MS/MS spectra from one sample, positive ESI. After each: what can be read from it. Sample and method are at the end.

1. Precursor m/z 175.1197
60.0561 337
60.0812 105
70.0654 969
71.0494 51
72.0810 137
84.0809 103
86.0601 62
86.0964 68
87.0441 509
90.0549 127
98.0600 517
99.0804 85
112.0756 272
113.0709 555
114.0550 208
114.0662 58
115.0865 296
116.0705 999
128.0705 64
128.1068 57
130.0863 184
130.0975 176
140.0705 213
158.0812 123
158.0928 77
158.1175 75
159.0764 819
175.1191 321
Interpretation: The ion is C6H15N4O2+. Class: Carboxylic acids and derivatives. May be an in-source fragment. Observed at 0.3 min.
Fragment ions: 60.0812 C3H10N+; 70.0654 C4H8N+; 71.0494 C4H7O+; 72.0810 C4H10N+; 84.0809 C5H10N+ (CH5N3O2 lost); 86.0601 C4H8NO+ (C2H7N3O lost); 86.0964 C5H12N+ (CH3N3O2 lost); 87.0441 C4H7O2+ (C2H8N4 lost); 90.0549 C3H8NO2+ (C3H7N3 lost); 98.0600 C5H8NO+ (CH7N3O lost); 113.0709 C5H9N2O+ (CH6N2O lost); 114.0550 C5H8NO2+ (CH7N3 lost); 114.0662 C4H8N3O+ (C2H7NO lost); 115.0865 C5H11N2O+ (CH4N2O lost); 116.0705 C5H10NO2+ (CH5N3 lost); 130.0975 C5H12N3O+ (CH3NO lost); 158.0928 C6H12N3O2+ (NH3 lost); 175.1191 C6H15N4O2+ precursor

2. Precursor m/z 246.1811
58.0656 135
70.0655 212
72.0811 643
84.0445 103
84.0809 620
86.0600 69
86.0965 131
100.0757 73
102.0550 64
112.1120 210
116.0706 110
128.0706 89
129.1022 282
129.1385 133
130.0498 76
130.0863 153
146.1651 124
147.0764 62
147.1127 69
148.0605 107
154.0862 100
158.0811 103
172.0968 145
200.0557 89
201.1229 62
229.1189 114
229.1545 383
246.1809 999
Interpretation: C11H24N3O3+; most likely C11H23N3O3 as [M+H]+. No structure assigned. Class: Carboxylic acids and derivatives. Observed at 0.3 min.
Fragment ions: 58.0656 C3H8N+; 70.0655 C4H8N+; 72.0811 C4H10N+; 84.0445 C4H6NO+; 84.0809 C5H10N+; 86.0600 C4H8NO+; 86.0965 C5H12N+; 100.0757 C5H10NO+; 102.0550 C4H8NO2+; 112.1120 C7H14N+; 116.0706 C5H10NO2+; 128.0706 C6H10NO2+; 129.1022 C6H13N2O+; 129.1385 C7H17N2+; 130.0498 C5H8NO3+; 130.0863 C6H12NO2+; 146.1651 C7H20N3+; 147.0764 C5H11N2O3+ (C6H13N lost); 147.1127 C6H15N2O2+ (C5H9NO lost); 154.0862 C8H12NO2+ (C3H12N2O lost); 158.0811 C7H12NO3+ (C4H12N2 lost); 172.0968 C8H14NO3+ (C3H10N2 lost); 201.1229 C9H17N2O3+ (C2H7N lost); 229.1545 C11H21N2O3+ (NH3 lost); 246.1809 C11H24N3O3+ precursor
Chance of each structure for C11H23N3O3 [M+H]+: N8-succinylspermidine, NCCCNCCCCNC(=O)CCC(=O)O: 45%; other: 55%

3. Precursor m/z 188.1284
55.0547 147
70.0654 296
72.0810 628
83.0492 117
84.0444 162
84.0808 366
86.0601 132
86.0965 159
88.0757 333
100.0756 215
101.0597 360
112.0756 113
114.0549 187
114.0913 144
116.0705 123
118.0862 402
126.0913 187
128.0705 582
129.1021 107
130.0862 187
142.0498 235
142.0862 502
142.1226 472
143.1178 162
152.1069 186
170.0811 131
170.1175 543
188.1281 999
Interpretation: C9H18NO3+; most likely C9H17NO3 as [M+H]+. No structure assigned. Observed at 0.4 min.
Fragment ions: 55.0547 C4H7+; 70.0654 C4H8N+; 72.0810 C4H10N+; 83.0492 C5H7O+; 84.0444 C4H6NO+; 84.0808 C5H10N+; 86.0601 C4H8NO+; 86.0965 C5H12N+; 88.0757 C4H10NO+; 100.0756 C5H10NO+ (C4H8O2 lost); 101.0597 C5H9O2+ (C4H9NO lost); 112.0756 C6H10NO+ (C3H8O2 lost); 114.0549 C5H8NO2+ (C4H10O lost); 114.0913 C6H12NO+ (C3H6O2 lost); 116.0705 C5H10NO2+ (C4H8O lost); 118.0862 C5H12NO2+ (C4H6O lost); 126.0913 C7H12NO+ (C2H6O2 lost); 128.0705 C6H10NO2+ (C3H8O lost); 130.0862 C6H12NO2+ (C3H6O lost); 142.0862 C7H12NO2+ (C2H6O lost); 142.1226 C8H16NO+ (CH2O2 lost); 152.1069 C9H14NO+ (2 H2O lost); 170.1175 C9H16NO2+ (H2O lost); 188.1281 C9H18NO3+ precursor

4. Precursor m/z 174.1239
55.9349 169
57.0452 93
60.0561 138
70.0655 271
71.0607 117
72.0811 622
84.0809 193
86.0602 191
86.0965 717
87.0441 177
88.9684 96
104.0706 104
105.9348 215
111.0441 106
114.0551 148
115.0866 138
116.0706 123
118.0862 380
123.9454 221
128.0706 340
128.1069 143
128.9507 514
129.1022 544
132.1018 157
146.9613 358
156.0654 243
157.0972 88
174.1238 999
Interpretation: C7H16N3O2+; most likely C7H15N3O2 as [M+H]+. No structure assigned. Class: Carboxylic acids and derivatives. Observed at 0.4 min.
Fragment ions: 57.0452 C2H5N2+; 70.0655 C4H8N+; 71.0607 C3H7N2+; 72.0811 C4H10N+; 84.0809 C5H10N+ (C2H6N2O2 lost); 86.0602 C4H8NO+ (C3H8N2O lost); 86.0965 C5H12N+ (C2H4N2O2 lost); 87.0441 C4H7O2+ (C3H9N3 lost); 104.0706 C4H10NO2+ (C3H6N2 lost); 114.0551 C5H8NO2+ (C2H8N2 lost); 115.0866 C5H11N2O+ (C2H5NO lost); 116.0706 C5H10NO2+ (C2H6N2 lost); 118.0862 C5H12NO2+ (C2H4N2 lost); 128.0706 C6H10NO2+ (CH6N2 lost); 129.1022 C6H13N2O+ (CH3NO lost); 132.1018 C6H14NO2+ (CH2N2 lost); 157.0972 C7H13N2O2+ (NH3 lost); 174.1238 C7H16N3O2+ precursor
Chance of each structure for C7H15N3O2 [M+H]+: CN=C(NC)NCCCC(=O)O (in silico): 12%; other: 88%

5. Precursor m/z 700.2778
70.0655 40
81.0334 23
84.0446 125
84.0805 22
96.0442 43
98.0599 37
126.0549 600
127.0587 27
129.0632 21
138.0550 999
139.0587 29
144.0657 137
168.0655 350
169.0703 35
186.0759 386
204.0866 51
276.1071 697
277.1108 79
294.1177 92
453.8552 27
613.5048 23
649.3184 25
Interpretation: The ion is C27H46N3O18+. Class: Organooxygen compounds. Observed at 0.4 min.
Fragment ions: 84.0446 C4H6NO+; 96.0442 C5H6NO+; 126.0549 C6H8NO2+; 138.0550 C7H8NO2+; 144.0657 C6H10NO3+; 168.0655 C8H10NO3+; 186.0759 C8H12NO4+; 204.0866 C8H14NO5+; 276.1071 C11H18NO7+; 294.1177 C11H20NO8+

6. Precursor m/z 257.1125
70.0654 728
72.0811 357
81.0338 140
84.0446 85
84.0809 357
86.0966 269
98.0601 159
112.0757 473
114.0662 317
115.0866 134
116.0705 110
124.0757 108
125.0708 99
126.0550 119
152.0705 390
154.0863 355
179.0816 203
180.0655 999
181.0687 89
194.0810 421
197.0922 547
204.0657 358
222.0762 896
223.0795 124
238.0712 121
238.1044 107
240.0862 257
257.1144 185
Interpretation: Ion formula probably C11H17N2O5+. Observed at 0.4 min.
Fragment ions: 70.0654 C4H8N+; 72.0811 C4H10N+; 81.0338 C5H5O+; 84.0446 C4H6NO+; 84.0809 C5H10N+; 86.0966 C5H12N+; 98.0601 C5H8NO+; 112.0757 C6H10NO+; 115.0866 C5H11N2O+; 116.0705 C5H10NO2+; 124.0757 C7H10NO+; 125.0708 C6H9N2O+; 126.0550 C6H8NO2+; 152.0705 C8H10NO2+; 154.0863 C8H12NO2+; 179.0816 C9H11N2O2+ (C2H6O3 lost); 180.0655 C9H10NO3+ (C2H7NO2 lost); 194.0810 C10H12NO3+ (CH5NO2 lost); 197.0922 C9H13N2O3+ (C2H4O2 lost); 204.0657 C11H10NO3+ (2 H2O + NH3 lost); 222.0762 C11H12NO4+ (H2O + NH3 lost); 240.0862 C11H14NO5+ (NH3 lost); 257.1144 C11H17N2O5+ precursor
Chance of each structure for C11H16N2O5 [M+H]+: NC(=O)CCC(NCc1ccc(CO)o1)C(=O)O: 10%; other: 90%

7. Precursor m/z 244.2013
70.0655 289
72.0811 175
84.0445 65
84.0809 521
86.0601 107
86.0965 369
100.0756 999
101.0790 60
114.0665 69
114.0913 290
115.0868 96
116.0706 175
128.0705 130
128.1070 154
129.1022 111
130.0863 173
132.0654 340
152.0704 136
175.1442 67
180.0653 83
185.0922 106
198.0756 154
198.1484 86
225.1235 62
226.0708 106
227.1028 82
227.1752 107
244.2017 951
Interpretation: C12H26N3O2+; most likely C12H25N3O2 as [M+H]+. No structure assigned. Observed at 0.4 min.
Fragment ions: 70.0655 C4H8N+; 72.0811 C4H10N+; 84.0445 C4H6NO+; 84.0809 C5H10N+; 86.0601 C4H8NO+; 86.0965 C5H12N+; 100.0756 C5H10NO+; 114.0665 C4H8N3O+; 114.0913 C6H12NO+; 115.0868 C5H11N2O+; 116.0706 C5H10NO2+; 128.0705 C6H10NO2+; 128.1070 C7H14NO+; 129.1022 C6H13N2O+; 130.0863 C6H12NO2+; 175.1442 C8H19N2O2+ (C4H7N lost); 198.1484 C11H20NO2+ (CH6N2 lost); 227.1752 C12H23N2O2+ (NH3 lost); 244.2017 C12H26N3O2+ precursor
Chance of each structure for C12H25N3O2 [M+H]+: CCC(=O)NCCCCNCCCNC(C)=O (in silico): 6%; CC(=O)NCCCCCNCCCNC(C)=O (in silico): 6%; other: 88%

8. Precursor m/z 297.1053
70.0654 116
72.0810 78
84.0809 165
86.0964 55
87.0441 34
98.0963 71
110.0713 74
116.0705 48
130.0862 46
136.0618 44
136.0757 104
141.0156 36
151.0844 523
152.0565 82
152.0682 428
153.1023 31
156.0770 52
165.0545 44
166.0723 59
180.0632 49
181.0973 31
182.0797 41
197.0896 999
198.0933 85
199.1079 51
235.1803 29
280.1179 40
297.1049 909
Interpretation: C11H18N2NaO6+; most likely C11H18N2O6 as [M+Na]+. No structure assigned. Class: Carboxylic acids and derivatives. Observed at 0.5 min.
Fragment ions: 70.0654 C4H8N+; 72.0810 C4H10N+; 84.0809 C5H10N+; 86.0964 C5H12N+; 98.0963 C6H12N+; 116.0705 C5H10NO2+; 130.0862 C6H12NO2+; 136.0757 C8H10NO+; 151.0844 C6H12N2NaO+; 152.0682 C6H11NNaO2+; 165.0545 C9H9O3+; 180.0632 C7H11NNaO3+; 182.0797 C7H13NNaO3+; 197.0896 C7H14N2NaO3+; 199.1079 C9H15N2O3+ (C2H3NaO3 lost); 297.1049 C11H18N2NaO6+ precursor
Chance of each structure for C11H18N2O6 [M+Na]+: CC(=O)NCCCC(NC(=O)CCC(=O)O)C(=O)O (in silico): 12%; other: 88%

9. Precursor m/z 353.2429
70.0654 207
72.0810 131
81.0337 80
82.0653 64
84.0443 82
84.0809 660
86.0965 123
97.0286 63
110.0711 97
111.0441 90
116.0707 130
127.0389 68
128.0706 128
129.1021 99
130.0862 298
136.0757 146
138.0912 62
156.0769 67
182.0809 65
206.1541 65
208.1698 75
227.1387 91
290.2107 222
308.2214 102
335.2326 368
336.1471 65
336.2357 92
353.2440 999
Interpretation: C19H33N2O4+; most likely C19H32N2O4 as [M+H]+. No structure assigned. Observed at 0.5 min.
Fragment ions: 70.0654 C4H8N+; 72.0810 C4H10N+; 81.0337 C5H5O+; 82.0653 C5H8N+; 84.0443 C4H6NO+; 84.0809 C5H10N+; 86.0965 C5H12N+; 97.0286 C5H5O2+; 111.0441 C6H7O2+; 116.0707 C5H10NO2+; 127.0389 C6H7O3+; 128.0706 C6H10NO2+; 129.1021 C6H13N2O+; 130.0862 C6H12NO2+; 136.0757 C8H10NO+; 138.0912 C8H12NO+; 182.0809 C9H12NO3+; 206.1541 C13H20NO+; 208.1698 C13H22NO+; 227.1387 C11H19N2O3+; 290.2107 C18H28NO2+ (CH5NO2 lost); 308.2214 C18H30NO3+ (CH3NO lost); 335.2326 C19H31N2O3+ (H2O lost); 353.2440 C19H33N2O4+ precursor

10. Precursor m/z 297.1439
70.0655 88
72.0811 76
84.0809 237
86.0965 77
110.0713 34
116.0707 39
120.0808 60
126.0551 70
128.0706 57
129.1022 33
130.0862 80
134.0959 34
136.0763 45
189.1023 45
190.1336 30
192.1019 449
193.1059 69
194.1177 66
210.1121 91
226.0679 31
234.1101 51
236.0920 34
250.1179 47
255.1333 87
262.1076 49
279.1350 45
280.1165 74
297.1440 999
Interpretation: Ion formula probably C14H21N2O5+. Observed at 0.6 min.
Fragment ions: 70.0655 C4H8N+; 72.0811 C4H10N+; 84.0809 C5H10N+; 86.0965 C5H12N+; 116.0707 C5H10NO2+; 120.0808 C8H10N+; 126.0551 C6H8NO2+; 128.0706 C6H10NO2+; 129.1022 C6H13N2O+; 130.0862 C6H12NO2+; 134.0959 C9H12N+; 136.0763 C8H10NO+; 189.1023 C11H13N2O+; 192.1019 C11H14NO2+; 194.1177 C11H16NO2+; 210.1121 C11H16NO3+ (C3H5NO2 lost); 236.0920 C12H14NO4+ (C2H7NO lost); 255.1333 C12H19N2O4+ (C2H2O lost); 262.1076 C14H16NO4+ (H2O + NH3 lost); 279.1350 C14H19N2O4+ (H2O lost); 280.1165 C14H18NO5+ (NH3 lost); 297.1440 C14H21N2O5+ precursor

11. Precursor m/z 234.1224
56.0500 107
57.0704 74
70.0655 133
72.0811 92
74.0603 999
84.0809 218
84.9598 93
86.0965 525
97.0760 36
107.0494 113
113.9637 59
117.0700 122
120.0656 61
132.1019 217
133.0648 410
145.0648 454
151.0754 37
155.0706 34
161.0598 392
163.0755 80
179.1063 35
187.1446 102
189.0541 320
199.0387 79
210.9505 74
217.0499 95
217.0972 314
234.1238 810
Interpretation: The ion is C12H16N3O2+. Observed at 0.7 min.
Fragment ions: 56.0500 C3H6N+; 57.0704 C4H9+; 70.0655 C4H8N+; 72.0811 C4H10N+; 74.0603 C3H8NO+; 84.0809 C5H10N+; 86.0965 C5H12N+; 107.0494 C7H7O+; 117.0700 C9H9+; 133.0648 C9H9O+; 145.0648 C10H9O+ (C2H7N3O lost); 161.0598 C10H9O2+ (C2H7N3 lost); 163.0755 C10H11O2+ (C2H5N3 lost); 217.0972 C12H13N2O2+ (NH3 lost); 234.1238 C12H16N3O2+ precursor

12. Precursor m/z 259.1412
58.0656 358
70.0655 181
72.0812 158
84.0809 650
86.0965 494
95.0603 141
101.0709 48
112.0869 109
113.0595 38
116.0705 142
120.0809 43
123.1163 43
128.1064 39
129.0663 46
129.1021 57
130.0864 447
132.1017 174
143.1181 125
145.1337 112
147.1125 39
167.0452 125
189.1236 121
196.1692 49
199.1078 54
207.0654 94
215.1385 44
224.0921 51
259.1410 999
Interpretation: C13H20N2NaO2+; most likely C13H20N2O2 as [M+Na]+. No structure assigned. Another ion of the same compound would help confirm this. Observed at 0.9 min.
Fragment ions: 58.0656 C3H8N+; 70.0655 C4H8N+; 72.0812 C4H10N+; 84.0809 C5H10N+; 86.0965 C5H12N+; 95.0603 C5H7N2+; 101.0709 C4H9N2O+; 113.0595 C6H9O2+; 116.0705 C5H10NO2+; 120.0809 C8H10N+; 123.1163 C9H15+; 128.1064 C7H14NO+; 129.0663 C5H9N2O2+; 129.1021 C6H13N2O+; 130.0864 C6H12NO2+; 132.1017 C6H14NO2+; 143.1181 C7H15N2O+; 145.1337 C7H17N2O+; 147.1125 C6H15N2O2+; 259.1410 C13H20N2NaO2+ precursor

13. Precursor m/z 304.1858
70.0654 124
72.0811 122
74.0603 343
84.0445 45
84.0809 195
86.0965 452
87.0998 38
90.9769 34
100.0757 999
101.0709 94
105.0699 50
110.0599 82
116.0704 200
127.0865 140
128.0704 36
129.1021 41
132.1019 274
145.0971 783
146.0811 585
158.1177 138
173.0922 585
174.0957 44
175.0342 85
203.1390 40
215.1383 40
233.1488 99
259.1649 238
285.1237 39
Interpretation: C13H26N3O5+; most likely C13H25N3O5 as [M+H]+. No structure assigned. Observed at 1.1 min.
Fragment ions: 70.0654 C4H8N+; 72.0811 C4H10N+; 74.0603 C3H8NO+; 84.0445 C4H6NO+; 84.0809 C5H10N+; 86.0965 C5H12N+; 100.0757 C5H10NO+; 101.0709 C4H9N2O+; 105.0699 C8H9+; 110.0599 C6H8NO+; 116.0704 C5H10NO2+; 127.0865 C6H11N2O+; 129.1021 C6H13N2O+; 132.1019 C6H14NO2+; 145.0971 C6H13N2O2+; 146.0811 C6H12NO3+; 158.1177 C8H16NO2+; 173.0922 C7H13N2O3+; 175.0342 C5H7N2O5+; 203.1390 C9H19N2O3+; 233.1488 C10H21N2O4+ (C3H5NO lost); 259.1649 C12H23N2O4+ (CH3NO lost)

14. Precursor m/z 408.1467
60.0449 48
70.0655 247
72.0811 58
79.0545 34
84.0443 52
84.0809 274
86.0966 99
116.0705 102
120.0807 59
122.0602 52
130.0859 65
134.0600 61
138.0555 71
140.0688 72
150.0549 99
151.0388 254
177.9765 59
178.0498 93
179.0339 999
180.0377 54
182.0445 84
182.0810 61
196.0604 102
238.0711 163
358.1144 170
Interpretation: C16H26NO11+; most likely C16H25NO11 as [M+H]+. No structure assigned. Class: Organooxygen compounds. Observed at 1.1 min.
Fragment ions: 60.0449 C2H6NO+; 70.0655 C4H8N+; 72.0811 C4H10N+; 84.0443 C4H6NO+; 84.0809 C5H10N+; 86.0966 C5H12N+; 116.0705 C5H10NO2+; 120.0807 C8H10N+; 122.0602 C7H8NO+; 130.0859 C6H12NO2+; 134.0600 C8H8NO+; 138.0555 C7H8NO2+; 150.0549 C8H8NO2+; 151.0388 C8H7O3+; 178.0498 C9H8NO3+; 179.0339 C9H7O4+; 182.0445 C8H8NO4+; 182.0810 C9H12NO3+; 196.0604 C9H10NO4+; 358.1144 C15H20NO9+ (CH6O2 lost)
Chance of each structure for C16H25NO11 [M+H]+: COC1(C(=O)O)CC(O)C(NC(C)=O)C(C(OC(C)=O)C(O)COC(C)=O)O1 (in silico): 6%; COC1(C(=O)O)CC(OC(C)=O)C(NC(C)=O)C(C(O)C(O)COC(C)=O)O1: 3%; COC(COC(C)=O)C(OC(C)=O)C1OC(O)(C(=O)O)CC(O)C1NC(C)=O (in silico): 3%; other: 88%

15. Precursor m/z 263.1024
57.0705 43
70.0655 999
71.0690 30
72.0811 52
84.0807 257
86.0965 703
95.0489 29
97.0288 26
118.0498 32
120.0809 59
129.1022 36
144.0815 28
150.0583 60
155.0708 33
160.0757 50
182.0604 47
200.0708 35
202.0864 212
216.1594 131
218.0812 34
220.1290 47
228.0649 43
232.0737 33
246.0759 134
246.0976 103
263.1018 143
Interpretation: C13H15N2O4+; most likely C13H14N2O4 as [M+H]+. No structure assigned. Observed at 1.2 min.
Fragment ions: 57.0705 C4H9+; 70.0655 C4H8N+; 72.0811 C4H10N+; 84.0807 C5H10N+; 120.0809 C8H10N+; 160.0757 C10H10NO+; 182.0604 C12H8NO+ (CH7NO3 lost); 202.0864 C12H12NO2+ (CH3NO2 lost); 228.0649 C13H10NO3+ (H2O + NH3 lost); 246.0759 C13H12NO4+ (NH3 lost); 263.1018 C13H15N2O4+ precursor

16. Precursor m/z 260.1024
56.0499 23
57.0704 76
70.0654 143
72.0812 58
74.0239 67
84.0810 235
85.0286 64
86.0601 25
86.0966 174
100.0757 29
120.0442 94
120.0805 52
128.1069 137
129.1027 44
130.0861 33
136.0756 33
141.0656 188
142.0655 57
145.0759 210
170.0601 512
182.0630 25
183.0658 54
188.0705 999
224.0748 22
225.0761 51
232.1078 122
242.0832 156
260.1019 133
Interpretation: The ion is C13H14N3O3+. Class: Carboxylic acids and derivatives. Observed at 1.5 min.
Fragment ions: 57.0704 C4H9+; 70.0654 C4H8N+; 74.0239 C2H4NO2+; 84.0810 C5H10N+; 85.0286 C4H5O2+; 120.0442 C7H6NO+; 120.0805 C8H10N+; 141.0656 C6H9N2O2+; 142.0655 C10H8N+; 145.0759 C9H9N2+; 170.0601 C11H8NO+ (C2H6N2O2 lost); 188.0705 C11H10NO2+ (C2H4N2O lost); 232.1078 C12H14N3O2+ (CO lost); 260.1019 C13H14N3O3+ precursor

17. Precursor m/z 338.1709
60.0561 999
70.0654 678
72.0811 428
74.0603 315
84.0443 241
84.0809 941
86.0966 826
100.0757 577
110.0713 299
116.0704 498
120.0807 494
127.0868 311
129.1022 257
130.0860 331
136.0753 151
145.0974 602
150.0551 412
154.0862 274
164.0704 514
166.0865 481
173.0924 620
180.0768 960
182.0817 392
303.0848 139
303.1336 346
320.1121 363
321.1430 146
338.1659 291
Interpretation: C16H24N3O5+; most likely C16H23N3O5 as [M+H]+. No structure assigned. Observed at 1.5 min.
Fragment ions: 70.0654 C4H8N+; 72.0811 C4H10N+; 74.0603 C3H8NO+; 84.0443 C4H6NO+; 84.0809 C5H10N+; 86.0966 C5H12N+; 100.0757 C5H10NO+; 110.0713 C5H8N3+; 116.0704 C5H10NO2+; 120.0807 C8H10N+; 127.0868 C6H11N2O+; 129.1022 C6H13N2O+; 130.0860 C6H12NO2+; 136.0753 C8H10NO+; 145.0974 C6H13N2O2+; 150.0551 C8H8NO2+; 154.0862 C8H12NO2+; 164.0704 C9H10NO2+; 166.0865 C9H12NO2+; 173.0924 C7H13N2O3+; 180.0768 C8H10N3O2+; 182.0817 C9H12NO3+; 303.1336 C16H19N2O4+ (H2O + NH3 lost); 321.1430 C16H21N2O5+ (NH3 lost)

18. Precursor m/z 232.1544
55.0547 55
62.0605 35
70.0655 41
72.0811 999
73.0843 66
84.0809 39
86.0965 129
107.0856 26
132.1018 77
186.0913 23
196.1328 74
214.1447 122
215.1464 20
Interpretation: The ion is C11H22NO4+. Observed at 2.2 min.
Fragment ions: 55.0547 C4H7+; 70.0655 C4H8N+; 72.0811 C4H10N+; 86.0965 C5H12N+; 132.1018 C6H14NO2+; 196.1328 C11H18NO2+ (2 H2O lost); 214.1447 C11H20NO3+ (H2O lost)

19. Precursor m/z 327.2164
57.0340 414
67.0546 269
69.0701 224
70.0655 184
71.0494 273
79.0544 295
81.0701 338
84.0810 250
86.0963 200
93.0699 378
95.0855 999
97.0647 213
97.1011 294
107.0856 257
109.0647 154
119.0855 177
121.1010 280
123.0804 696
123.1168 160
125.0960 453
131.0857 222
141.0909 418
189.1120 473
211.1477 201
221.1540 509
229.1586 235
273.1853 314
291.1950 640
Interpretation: Formula only (level 4): ion C18H31O5+; adduct uncertain. Observed at 2.6 min.
Fragment ions: 57.0340 C3H5O+; 67.0546 C5H7+; 69.0701 C5H9+; 71.0494 C4H7O+; 79.0544 C6H7+; 81.0701 C6H9+; 93.0699 C7H9+; 95.0855 C7H11+; 97.0647 C6H9O+; 97.1011 C7H13+; 107.0856 C8H11+; 109.0647 C7H9O+; 119.0855 C9H11+; 123.0804 C8H11O+; 123.1168 C9H15+; 125.0960 C8H13O+; 131.0857 C10H11+; 141.0909 C8H13O2+; 189.1120 C9H17O4+; 211.1477 C16H19+; 221.1540 C14H21O2+; 229.1586 C16H21O+ (C2H10O4 lost); 273.1853 C18H25O2+ (3 H2O lost); 291.1950 C18H27O3+ (2 H2O lost)

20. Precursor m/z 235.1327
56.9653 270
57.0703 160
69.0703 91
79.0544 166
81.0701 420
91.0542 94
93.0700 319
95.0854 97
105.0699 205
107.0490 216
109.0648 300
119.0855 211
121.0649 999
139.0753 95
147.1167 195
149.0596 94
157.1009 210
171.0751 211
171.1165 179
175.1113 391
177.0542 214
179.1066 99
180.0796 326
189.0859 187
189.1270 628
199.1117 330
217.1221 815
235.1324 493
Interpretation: The ion is C14H19O3+. Observed at 2.7 min.
Fragment ions: 57.0703 C4H9+; 69.0703 C5H9+; 79.0544 C6H7+; 81.0701 C6H9+; 91.0542 C7H7+; 93.0700 C7H9+; 95.0854 C7H11+; 105.0699 C8H9+; 107.0490 C7H7O+; 109.0648 C7H9O+; 119.0855 C9H11+; 121.0649 C8H9O+; 139.0753 C8H11O2+ (C6H8O lost); 147.1167 C11H15+ (C3H4O3 lost); 149.0596 C9H9O2+ (C5H10O lost); 157.1009 C12H13+ (C2H6O3 lost); 171.1165 C13H15+ (CH2O2 + H2O lost); 175.1113 C12H15O+ (C2H4O2 lost); 177.0542 C10H9O3+ (C4H10 lost); 179.1066 C11H15O2+ (C3H4O lost); 189.1270 C13H17O+ (CH2O2 lost); 199.1117 C14H15O+ (2 H2O lost); 217.1221 C14H17O2+ (H2O lost); 235.1324 C14H19O3+ precursor

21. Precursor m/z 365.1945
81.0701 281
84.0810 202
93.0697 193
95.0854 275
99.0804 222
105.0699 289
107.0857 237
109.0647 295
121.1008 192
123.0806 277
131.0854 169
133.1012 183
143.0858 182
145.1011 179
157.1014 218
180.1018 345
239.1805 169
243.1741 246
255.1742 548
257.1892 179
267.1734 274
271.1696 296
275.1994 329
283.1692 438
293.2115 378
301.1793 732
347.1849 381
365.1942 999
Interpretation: Level 4: C20H29O6+. Observed at 2.7 min.
Fragment ions: 81.0701 C6H9+; 93.0697 C7H9+; 95.0854 C7H11+; 99.0804 C6H11O+; 105.0699 C8H9+; 107.0857 C8H11+; 109.0647 C7H9O+; 123.0806 C8H11O+; 131.0854 C10H11+; 133.1012 C10H13+; 143.0858 C11H11+; 145.1011 C11H13+; 157.1014 C12H13+; 239.1805 C18H23+; 243.1741 C17H23O+; 255.1742 C18H23O+; 257.1892 C18H25O+; 267.1734 C19H23O+ (CH6O5 lost); 271.1696 C18H23O2+ (C2H6O4 lost); 275.1994 C18H27O2+ (C2H2O4 lost); 283.1692 C19H23O2+ (CH6O4 lost); 293.2115 C18H29O3+ (C2O3 lost); 301.1793 C19H25O3+ (CH2O2 + H2O lost); 347.1849 C20H27O5+ (H2O lost); 365.1942 C20H29O6+ precursor

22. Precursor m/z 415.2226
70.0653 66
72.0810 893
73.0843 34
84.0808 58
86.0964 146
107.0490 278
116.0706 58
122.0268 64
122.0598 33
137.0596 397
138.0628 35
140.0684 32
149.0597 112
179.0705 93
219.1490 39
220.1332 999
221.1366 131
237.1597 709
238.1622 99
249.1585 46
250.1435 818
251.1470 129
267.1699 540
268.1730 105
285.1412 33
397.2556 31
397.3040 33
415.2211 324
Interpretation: C23H31N2O5+; most likely C23H30N2O5 as [M+H]+. No structure assigned. Class: Phenols. Observed at 2.8 min.
Fragment ions: 70.0653 C4H8N+; 72.0810 C4H10N+; 84.0808 C5H10N+; 86.0964 C5H12N+; 107.0490 C7H7O+; 116.0706 C5H10NO2+; 137.0596 C8H9O2+; 149.0597 C9H9O2+; 179.0705 C10H11O3+; 220.1332 C13H18NO2+; 237.1597 C13H21N2O2+; 249.1585 C14H21N2O2+; 250.1435 C14H20NO3+; 267.1699 C14H23N2O3+; 415.2211 C23H31N2O5+ precursor
Chance of each structure for C23H30N2O5 [M+H]+: COc1cc(CCC(=O)NCCCCNC(=O)CCc2ccc(O)cc2)ccc1O (in silico): 21%; other: 79%

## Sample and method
Sample origin: Mus musculus
MS platform: Q Exactive
Study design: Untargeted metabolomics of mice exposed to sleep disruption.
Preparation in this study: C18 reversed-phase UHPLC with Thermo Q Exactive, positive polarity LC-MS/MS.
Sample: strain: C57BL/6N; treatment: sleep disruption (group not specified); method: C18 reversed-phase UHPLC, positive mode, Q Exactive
Project: ONR MouseStudy
Tags: Sleep disruption
